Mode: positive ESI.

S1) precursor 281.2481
81.070	12	C6H9+
83.087	7
85.028	5	C4H5O2+
85.065	12	C5H9O+
85.101	7	C6H13+
95.085	32	C7H11+
97.101	5	C7H13+
99.043	10	C5H7O2+
109.101	10	C8H13+
111.117	5	C8H15+
121.100	10	C9H13+
123.117	12	C9H15+
133.102	7
135.115	11
141.129	8
149.134	12
163.148	9	C12H19+
169.157	7	C11H21O+
205.194	10	C15H25+
223.204	7
239.240	10
245.226	10	C18H29+
247.244	10
263.238	26	C18H31O+
265.179	7
265.217	7	C17H29O2+
265.251	10
281.248	100	C18H33O2+ (precursor)
Result: Composition C18H33O2+; not identified further. Estimated probability 0.99. Eluted at 5.2 min.

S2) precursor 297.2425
77.006	14
79.054	7	C6H7+
81.070	22	C6H9+
83.086	7	C6H11+
95.050	9	C6H7O+
95.087	11
97.064	7	C6H9O+
99.044	10	C5H7O2+
109.065	6	C7H9O+
109.101	18	C8H13+
113.059	12	C6H9O2+
119.084	7	C9H11+
121.100	10	C9H13+
123.079	7
127.112	15	C8H15O+
135.116	7	C10H15+
155.108	7
221.192	14
237.224	7
239.195	7
243.210	7	C18H27+
261.222	14	C18H29O+
277.213	12
278.218	12
279.233	100	C18H31O2+
280.234	24
281.245	6
295.226	24
Result: Composition C18H33O3+; not identified further. Estimated probability 1.00. Eluted at 5.1 min.

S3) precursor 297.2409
81.070	7	C6H9+
85.065	4	C5H9O+
95.049	16	C6H7O+
95.085	9	C7H11+
99.045	8	C5H7O2+
109.102	5	C8H13+
119.086	4
121.101	7	C9H13+
125.096	4
135.117	6	C10H15+
137.096	4
141.128	5	C9H17O+
147.117	6	C11H15+
149.134	4
161.132	4	C12H17+
183.137	4
193.158	4
221.191	9	C15H25O+
235.203	4
243.210	5	C18H27+
261.221	10	C18H29O+
277.214	6
278.218	5
279.232	100	C18H31O2+
280.234	21
281.245	11
295.225	17
297.241	27	C18H33O3+ (precursor)
Result: Composition C18H33O3+; not identified further. Estimated probability 1.00. Eluted at 5.3 min.

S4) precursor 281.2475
81.070	24	C6H9+
83.086	10	C6H11+
85.064	8	C5H9O+
95.085	24	C7H11+
99.044	13	C5H7O2+
107.086	10
109.101	21	C8H13+
111.115	6
113.096	6	C7H13O+
121.100	11	C9H13+
123.117	14	C9H15+
127.074	7
135.117	10	C10H15+
137.132	9	C10H17+
147.118	7
155.143	9	C10H19O+
163.146	7
165.164	6	C12H21+
169.159	8	C11H21O+
205.197	6
245.226	13	C18H29+
247.239	14
263.236	20	C18H31O+
264.241	11
265.175	10
265.217	9	C17H29O2+
265.253	9
281.247	100	C18H33O2+ (precursor)
Result: Best ion formula, uncertain: C18H33O2+. Estimated probability 0.80. Eluted at 5.1 min.

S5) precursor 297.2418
79.055	6	C6H7+
81.070	9	C6H9+
83.087	8
85.028	7	C4H5O2+
85.064	7	C5H9O+
95.048	23
95.086	21	C7H11+
99.044	10	C5H7O2+
109.101	13	C8H13+
111.079	6	C7H11O+
121.101	14	C9H13+
123.115	16
127.076	6
127.111	7	C8H15O+
135.116	8	C10H15+
137.135	6
155.143	11	C10H19O+
197.153	7	C12H21O2+
203.178	7	C15H23+
261.221	9	C18H29O+
277.218	6
278.220	7
279.231	100	C18H31O2+
280.234	16
281.247	10
295.223	13
295.318	7
297.241	34	C18H33O3+ (precursor)
Result: Likely formula C18H32O3 ([M+H]+, ion C18H33O3+). Estimated probability 0.83. Eluted at 5.3 min.

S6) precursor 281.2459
81.070	16	C6H9+
83.087	8
85.064	7	C5H9O+
95.085	15	C7H11+
99.043	11	C5H7O2+
99.080	8	C6H11O+
107.085	5	C8H11+
109.101	12	C8H13+
121.101	6	C9H13+
133.101	7	C10H13+
135.117	15	C10H15+
137.132	5	C10H17+
149.133	8	C11H17+
151.147	5	C11H19+
161.132	6
163.149	5
169.158	8	C11H21O+
183.173	6	C12H23O+
205.195	8	C15H25+
223.207	8
245.225	13	C18H29+
247.241	10
263.236	25	C18H31O+
264.237	7
265.181	5
265.216	9	C17H29O2+
265.253	6
281.247	100	C18H33O2+ (precursor)
Result: Best ion formula, uncertain: C18H33O2+. Estimated probability 0.80. Eluted at 5.3 min.

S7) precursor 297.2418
81.069	12	C6H9+
83.086	10	C6H11+
85.065	7	C5H9O+
93.071	10
95.050	12
95.086	12	C7H11+
99.045	7
109.065	8	C7H9O+
109.100	17	C8H13+
113.094	8
121.102	16
123.116	15	C9H15+
135.116	16	C10H15+
141.092	8
149.095	9
153.127	6	C10H17O+
155.140	7
203.181	6
221.157	6
259.204	8
263.234	6
277.214	13
279.178	7
279.232	100	C18H31O2+
280.236	27
281.242	16
295.223	21
297.243	23	C18H33O3+ (precursor)
Result: Composition C18H33O3+; not identified further. Estimated probability 1.00. Eluted at 5.0 min.

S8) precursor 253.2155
79.055	12	C6H7+
81.069	16	C6H9+
82.073	10
83.050	5
83.085	14	C6H11+
85.062	11
93.070	8	C7H9+
95.086	26	C7H11+
97.063	10
99.080	7	C6H11O+
109.099	22
113.061	6
113.095	15	C7H13O+
121.101	16	C9H13+
123.115	7
127.075	5	C7H11O2+
127.109	8
135.117	10	C10H15+
147.114	7
149.133	9	C11H17+
177.162	6
217.195	9	C16H25+
235.170	6
235.207	16
236.214	6
237.185	25	C15H25O2+
237.222	10
253.215	100	C16H29O2+ (precursor)
Result: Composition C16H29O2+; not identified further. Estimated probability 1.00. Eluted at 5.1 min.

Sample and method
Instrument: maXis
Study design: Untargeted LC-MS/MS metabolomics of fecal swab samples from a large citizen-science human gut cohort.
Run type: blank
Title: AmericanGut3K dataset
